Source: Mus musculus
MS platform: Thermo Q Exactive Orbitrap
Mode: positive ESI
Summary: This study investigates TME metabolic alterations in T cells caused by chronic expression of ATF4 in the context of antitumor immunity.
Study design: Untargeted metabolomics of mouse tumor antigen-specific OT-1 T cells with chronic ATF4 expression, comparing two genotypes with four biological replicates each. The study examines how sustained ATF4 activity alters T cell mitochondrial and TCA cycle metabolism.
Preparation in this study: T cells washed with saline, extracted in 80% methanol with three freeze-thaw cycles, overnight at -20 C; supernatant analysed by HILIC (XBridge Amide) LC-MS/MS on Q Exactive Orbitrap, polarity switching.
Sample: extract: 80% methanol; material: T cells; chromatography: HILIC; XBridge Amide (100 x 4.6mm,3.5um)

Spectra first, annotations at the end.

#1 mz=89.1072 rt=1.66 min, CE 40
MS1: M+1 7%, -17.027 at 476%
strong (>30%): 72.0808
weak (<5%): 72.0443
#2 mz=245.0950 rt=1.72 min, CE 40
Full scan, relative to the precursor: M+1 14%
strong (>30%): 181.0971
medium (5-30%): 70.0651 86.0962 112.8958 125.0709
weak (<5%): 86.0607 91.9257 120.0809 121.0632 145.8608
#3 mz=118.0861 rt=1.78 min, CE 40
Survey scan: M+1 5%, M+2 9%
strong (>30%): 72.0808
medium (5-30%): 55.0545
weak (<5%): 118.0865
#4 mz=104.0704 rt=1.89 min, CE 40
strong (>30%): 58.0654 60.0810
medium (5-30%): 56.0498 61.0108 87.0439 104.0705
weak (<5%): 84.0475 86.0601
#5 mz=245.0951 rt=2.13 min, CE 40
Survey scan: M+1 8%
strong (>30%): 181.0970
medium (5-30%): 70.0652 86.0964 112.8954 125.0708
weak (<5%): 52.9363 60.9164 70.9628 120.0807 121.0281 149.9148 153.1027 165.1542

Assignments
1 (89.1072): The ion is C4H13N2+.
Assigned peaks: 72.0808 C4H10N+
Structure candidates for C4H12N2 [M+H]+, most likely first: Putrescine, NCCCCN 0.14 | 1,1-Dimethylethylenediamine, CN(C)CCN 0.05 | 3-aminopropyl(methanidyl)azanium, [CH2-][NH2+]CCCN 0.04 | N-Ethylethylenediamine, CCNCCN 0.04 | none of these 0.73
2 (245.0950): Likely formula C10H16N2O3S ([M+H]+, ion C10H17N2O3S+).
Assigned peaks: 70.0651 C4H8N+ | 86.0962 C5H12N+ | 125.0709 C6H9N2O+ | 181.0971 C9H13N2O2+
Structure candidates for C10H16N2O3S [M+H]+, most likely first: Cyclo(L-Pro-OMet), C[S+]([O-])CCC1NC(=O)C2CCCN2C1=O 0.49 | none of these 0.51
3 (118.0861): The ion is C5H12NO2+. Likely class: Carboxylic acids and derivatives.
Assigned peaks: 55.0545 C4H7+ | 72.0808 C4H10N+ | 118.0865 C5H12NO2+ (precursor)
4 (104.0704): Likely formula C4H9NO2 ([M+H]+, ion C4H10NO2+).
Assigned peaks: 56.0498 C3H6N+ | 58.0654 C3H8N+ | 60.0810 C3H10N+ | 87.0439 C4H7O2+ | 104.0705 C4H10NO2+ (precursor)
Structure candidates for C4H9NO2 [M+H]+, most likely first: gamma-Aminobutyric acid, NCCCC(=O)O 0.30 | none of these 0.70
5 (245.0951): Likely formula C10H16N2O3S ([M+H]+, ion C10H17N2O3S+).
Assigned peaks: 70.0652 C4H8N+ | 86.0964 C5H12N+ | 125.0708 C6H9N2O+ | 181.0970 C9H13N2O2+
Structure candidates for C10H16N2O3S [M+H]+, most likely first: Cyclo(L-Pro-OMet), C[S+]([O-])CCC1NC(=O)C2CCCN2C1=O 0.48 | none of these 0.52
